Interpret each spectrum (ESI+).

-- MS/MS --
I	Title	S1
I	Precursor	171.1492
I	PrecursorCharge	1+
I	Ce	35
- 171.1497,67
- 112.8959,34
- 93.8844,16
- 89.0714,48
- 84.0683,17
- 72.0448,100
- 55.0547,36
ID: Ion C9H19N2O+, likely [M+H]+ of C9H18N2O; structure open. RT 5.8 min.
Ranked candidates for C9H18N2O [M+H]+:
3-Cyclohexyl-1,1-dimethylurea, CN(C)C(=O)NC1CCCCC1 0.19
not listed 0.81
Annotated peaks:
55.0547: C4H7+ (C5H12N2O lost)
72.0448: C3H6NO+ (C6H13N lost)
89.0714: C3H9N2O+ (C6H10 lost)
171.1497: C9H19N2O+ precursor

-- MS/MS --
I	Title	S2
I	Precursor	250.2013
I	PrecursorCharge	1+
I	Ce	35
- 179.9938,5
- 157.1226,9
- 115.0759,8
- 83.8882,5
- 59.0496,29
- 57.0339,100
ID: Ion formula probably C12H28NO4+. RT 5.9 min.
Annotated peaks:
57.0339: C3H5O+ (C9H23NO3 lost)
59.0496: C3H7O+ (C9H21NO3 lost)
115.0759: C6H11O2+ (C6H17NO2 lost)
157.1226: C9H17O2+ (C3H11NO2 lost)

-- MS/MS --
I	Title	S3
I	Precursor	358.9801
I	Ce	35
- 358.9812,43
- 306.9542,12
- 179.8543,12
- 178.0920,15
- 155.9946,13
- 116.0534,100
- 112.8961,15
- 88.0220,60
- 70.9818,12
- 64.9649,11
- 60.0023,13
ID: Unassigned. RT 5.9 min.

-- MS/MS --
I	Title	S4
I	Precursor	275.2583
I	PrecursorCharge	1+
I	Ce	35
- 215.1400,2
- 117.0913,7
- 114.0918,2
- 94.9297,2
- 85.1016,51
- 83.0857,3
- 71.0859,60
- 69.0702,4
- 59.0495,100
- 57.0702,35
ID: Ion C16H35O3+, likely [M+H]+ of C16H34O3; structure open. RT 5.9 min.
Ranked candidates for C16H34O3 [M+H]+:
1-(1-decoxypropan-2-yloxy)propan-2-ol, CCCCCCCCCCOCC(C)OCC(C)O 0.11
CC(C)CCCC(C)CCOCC(C)OCC(C)O (in silico) 0.08
not listed 0.81
Annotated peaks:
57.0702: C4H9+
59.0495: C3H7O+
69.0702: C5H9+
71.0859: C5H11+
85.1016: C6H13+ (C10H22O3 lost)
117.0913: C6H13O2+ (C10H22O lost)

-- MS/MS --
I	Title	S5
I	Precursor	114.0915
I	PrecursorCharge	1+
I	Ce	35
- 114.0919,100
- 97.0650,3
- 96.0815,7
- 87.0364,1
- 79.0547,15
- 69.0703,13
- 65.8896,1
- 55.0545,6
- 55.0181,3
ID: The ion is C6H12NO+. RT 5.9 min.
Annotated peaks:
55.0181: C3H3O+ (C3H9N lost)
55.0545: C4H7+ (C2H5NO lost)
69.0703: C5H9+ (CH3NO lost)
79.0547: C6H7+ (H2O + NH3 lost)
96.0815: C6H10N+ (H2O lost)
97.0650: C6H9O+ (NH3 lost)
114.0919: C6H12NO+ precursor

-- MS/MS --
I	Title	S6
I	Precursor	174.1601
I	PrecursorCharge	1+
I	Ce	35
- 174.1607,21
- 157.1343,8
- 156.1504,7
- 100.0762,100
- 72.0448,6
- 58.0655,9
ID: The ion is C8H20N3O+. Likely class: Carboxylic acids and derivatives. RT 5.9 min.
Annotated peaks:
58.0655: C3H8N+ (C5H12N2O lost)
72.0448: C3H6NO+ (C5H14N2 lost)
100.0762: C5H10NO+ (C3H10N2 lost)
156.1504: C8H18N3+ (H2O lost)
157.1343: C8H17N2O+ (NH3 lost)
174.1607: C8H20N3O+ precursor

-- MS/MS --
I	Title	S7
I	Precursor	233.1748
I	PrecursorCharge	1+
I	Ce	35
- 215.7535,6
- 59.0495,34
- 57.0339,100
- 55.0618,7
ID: The ion is C12H25O4+. RT 5.9 min.
Ranked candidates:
Tetrapropylene glycol, CC(O)COC(C)COC(C)COC(C)CO as [M+H-H2O]+ 0.06
3-[3-(3-prop-2-enoxypropoxy)propoxy]propan-1-ol, C=CCOCCCOCCCOCCCO as [M+H]+ 0.05
CC=COC(C)COCC(C)OCC(C)O as [M+H]+ (in silico) 0.04
not listed 0.85
Annotated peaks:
57.0339: C3H5O+ (C9H20O3 lost)
59.0495: C3H7O+ (C9H18O3 lost)

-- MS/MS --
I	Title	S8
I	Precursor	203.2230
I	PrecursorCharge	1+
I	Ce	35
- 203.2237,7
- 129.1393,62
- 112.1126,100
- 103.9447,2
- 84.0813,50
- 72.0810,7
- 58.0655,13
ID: Spermine, C10H26N4, [M+H]+, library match (level 2). SMILES NCCCNCCCCNCCCN. (Organic nitrogen compounds > Organonitrogen compounds). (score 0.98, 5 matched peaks). RT 5.9 min.
Annotated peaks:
58.0655: C3H8N+ (C7H19N3 lost)
72.0810: C4H10N+ (C6H17N3 lost)
84.0813: C5H10N+ (C5H17N3 lost)
129.1393: C7H17N2+ from *CCCCNCCCN
203.2237: C10H27N4+ precursor

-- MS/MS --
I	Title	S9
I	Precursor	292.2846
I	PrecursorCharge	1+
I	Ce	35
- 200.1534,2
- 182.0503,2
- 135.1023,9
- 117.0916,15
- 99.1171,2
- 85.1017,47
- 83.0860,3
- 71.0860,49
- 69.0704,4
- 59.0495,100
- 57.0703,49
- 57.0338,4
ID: Ion C16H38NO3+, likely [M+NH4]+ of C16H34O3; structure open. RT 5.9 min.
Annotated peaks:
57.0338: C3H5O+
57.0703: C4H9+
59.0495: C3H7O+
69.0704: C5H9+
71.0860: C5H11+
85.1017: C6H13+
117.0916: C6H13O2+ (C10H25NO lost)
135.1023: C6H15O3+ (C10H23N lost)

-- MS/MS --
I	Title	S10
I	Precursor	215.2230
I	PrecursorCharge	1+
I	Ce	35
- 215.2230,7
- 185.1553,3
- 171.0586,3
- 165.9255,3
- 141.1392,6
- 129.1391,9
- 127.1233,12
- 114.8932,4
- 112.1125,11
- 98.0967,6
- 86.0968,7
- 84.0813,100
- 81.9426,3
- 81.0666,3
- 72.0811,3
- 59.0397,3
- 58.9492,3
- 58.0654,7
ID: Ion C11H27N4+, likely [M+H]+ of C11H26N4; structure open. Likely class: Organonitrogen compounds. RT 5.9 min.
Ranked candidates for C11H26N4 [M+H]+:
C=NCCCNCCCCNCCCN 0.23
1,4,8,12-tetrazacyclopentadecane, C1CNCCCNCCNCCCNC1 0.06
1,4,7,11-tetrazacyclopentadecane, C1CCNCCNCCNCCCNC1 0.04
not listed 0.67
Annotated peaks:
58.0654: C3H8N+ (C8H19N3 lost)
84.0813: C5H10N+ (C6H17N3 lost)
86.0968: C5H12N+ (C6H15N3 lost)
98.0967: C6H12N+ (C5H15N3 lost)
112.1125: C7H14N+ (C4H13N3 lost)
127.1233: C7H15N2+ (C4H12N2 lost)
129.1391: C7H17N2+ (C4H10N2 lost)
141.1392: C8H17N2+ (C3H10N2 lost)
215.2230: C11H27N4+ precursor

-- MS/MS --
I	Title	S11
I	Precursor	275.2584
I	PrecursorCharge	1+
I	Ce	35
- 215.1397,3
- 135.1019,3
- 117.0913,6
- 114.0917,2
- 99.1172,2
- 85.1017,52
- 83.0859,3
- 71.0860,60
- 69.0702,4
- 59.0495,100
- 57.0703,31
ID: Ion C16H35O3+, likely [M+H]+ of C16H34O3; structure open. RT 6.0 min.
Ranked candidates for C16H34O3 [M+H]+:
1-(1-decoxypropan-2-yloxy)propan-2-ol, CCCCCCCCCCOCC(C)OCC(C)O 0.11
CC(C)CCCC(C)CCOCC(C)OCC(C)O (in silico) 0.08
not listed 0.81
Annotated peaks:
57.0703: C4H9+
59.0495: C3H7O+
69.0702: C5H9+
71.0860: C5H11+
85.1017: C6H13+ (C10H22O3 lost)
117.0913: C6H13O2+ (C10H22O lost)

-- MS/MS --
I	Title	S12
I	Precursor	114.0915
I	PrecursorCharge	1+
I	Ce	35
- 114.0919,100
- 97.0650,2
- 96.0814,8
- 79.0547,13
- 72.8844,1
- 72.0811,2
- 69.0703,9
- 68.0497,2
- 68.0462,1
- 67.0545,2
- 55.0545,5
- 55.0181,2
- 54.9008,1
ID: The ion is C6H12NO+. RT 6.0 min.
Annotated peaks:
55.0181: C3H3O+ (C3H9N lost)
55.0545: C4H7+ (C2H5NO lost)
67.0545: C5H7+ (CH5NO lost)
68.0497: C4H6N+ (C2H6O lost)
69.0703: C5H9+ (CH3NO lost)
72.0811: C4H10N+ (C2H2O lost)
79.0547: C6H7+ (H2O + NH3 lost)
96.0814: C6H10N+ (H2O lost)
97.0650: C6H9O+ (NH3 lost)
114.0919: C6H12NO+ precursor

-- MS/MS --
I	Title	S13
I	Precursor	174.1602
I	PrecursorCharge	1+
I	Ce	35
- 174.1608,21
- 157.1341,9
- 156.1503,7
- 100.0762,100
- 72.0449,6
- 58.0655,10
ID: The ion is C8H20N3O+. Likely class: Carboxylic acids and derivatives. RT 6.0 min.
Annotated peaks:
58.0655: C3H8N+ (C5H12N2O lost)
72.0449: C3H6NO+ (C5H14N2 lost)
100.0762: C5H10NO+ (C3H10N2 lost)
156.1503: C8H18N3+ (H2O lost)
157.1341: C8H17N2O+ (NH3 lost)
174.1608: C8H20N3O+ precursor

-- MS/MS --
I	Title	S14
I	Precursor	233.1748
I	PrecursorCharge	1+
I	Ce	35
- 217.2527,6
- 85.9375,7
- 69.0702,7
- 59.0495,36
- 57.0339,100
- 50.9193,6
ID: The ion is C12H25O4+. RT 6.0 min.
Annotated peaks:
57.0339: C3H5O+ (C9H20O3 lost)
59.0495: C3H7O+ (C9H18O3 lost)
69.0702: C5H9+ (C7H16O4 lost)

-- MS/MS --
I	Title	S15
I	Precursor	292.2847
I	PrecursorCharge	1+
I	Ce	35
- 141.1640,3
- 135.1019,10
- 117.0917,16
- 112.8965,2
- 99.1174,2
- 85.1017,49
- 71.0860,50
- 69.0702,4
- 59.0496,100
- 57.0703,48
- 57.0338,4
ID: Ion C16H38NO3+, likely [M+NH4]+ of C16H34O3; structure open. RT 6.0 min.
Annotated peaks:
57.0703: C4H9+
59.0496: C3H7O+
69.0702: C5H9+
71.0860: C5H11+
85.1017: C6H13+
117.0917: C6H13O2+ (C10H25NO lost)
135.1019: C6H15O3+ (C10H23N lost)

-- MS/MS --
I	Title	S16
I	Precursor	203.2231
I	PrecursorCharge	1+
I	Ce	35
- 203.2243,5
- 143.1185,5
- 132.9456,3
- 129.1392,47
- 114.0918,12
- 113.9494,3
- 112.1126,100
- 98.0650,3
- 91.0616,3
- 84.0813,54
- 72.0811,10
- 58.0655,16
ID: C10H26N4, seen as [M+H]+. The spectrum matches Spermine, C(CN)CNCCCCNCCCN (MSI level 2). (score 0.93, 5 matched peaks). RT 6.0 min.
Annotated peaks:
58.0655: C3H8N+ (C7H19N3 lost)
72.0811: C4H10N+ (C6H17N3 lost)
84.0813: C5H10N+ (C5H17N3 lost)
129.1392: C7H17N2+ from *CCCCNCCCN
203.2243: C10H27N4+ precursor

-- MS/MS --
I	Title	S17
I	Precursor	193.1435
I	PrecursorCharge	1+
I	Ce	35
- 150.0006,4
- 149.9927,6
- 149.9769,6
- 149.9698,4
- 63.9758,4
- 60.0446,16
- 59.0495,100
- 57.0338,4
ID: Ion C9H21O4+, likely [M+H]+ of C9H20O4; structure open. Likely class: Organooxygen compounds. RT 6.0 min.
Ranked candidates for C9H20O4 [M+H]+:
2-[2-(2-hydroxypropoxy)propoxy]propan-1-ol, CC(O)COC(C)COC(C)CO 0.15
3-[3-(3-hydroxypropoxy)propoxy]propan-1-ol, OCCCOCCCOCCCO 0.07
1-[2-(2-hydroxypropoxy)propoxy]propan-2-ol, CC(O)COCC(C)OCC(C)O 0.04
not listed 0.74
Annotated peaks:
59.0495: C3H7O+ (C6H14O3 lost)

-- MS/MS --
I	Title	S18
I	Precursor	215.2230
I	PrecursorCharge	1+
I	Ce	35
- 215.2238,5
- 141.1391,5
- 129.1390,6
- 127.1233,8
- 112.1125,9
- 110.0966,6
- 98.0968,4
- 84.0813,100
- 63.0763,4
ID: Ion C11H27N4+, likely [M+H]+ of C11H26N4; structure open. Likely class: Organonitrogen compounds. RT 6.0 min.
Ranked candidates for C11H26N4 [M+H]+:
C=NCCCNCCCCNCCCN 0.23
1,4,8,12-tetrazacyclopentadecane, C1CNCCCNCCNCCCNC1 0.06
1,4,7,11-tetrazacyclopentadecane, C1CCNCCNCCNCCCNC1 0.04
not listed 0.67
Annotated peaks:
84.0813: C5H10N+ (C6H17N3 lost)
110.0966: C7H12N+ (C4H15N3 lost)
112.1125: C7H14N+ (C4H13N3 lost)
127.1233: C7H15N2+ (C4H12N2 lost)
129.1390: C7H17N2+ (C4H10N2 lost)
141.1391: C8H17N2+ (C3H10N2 lost)
215.2238: C11H27N4+ precursor

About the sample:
Sample origin: Vibrio cholerae
Mass spectrometer: Thermo Fusion Orbitrap
Method: hilic pos
Material: bacterial cells
Strain: N16961 background
This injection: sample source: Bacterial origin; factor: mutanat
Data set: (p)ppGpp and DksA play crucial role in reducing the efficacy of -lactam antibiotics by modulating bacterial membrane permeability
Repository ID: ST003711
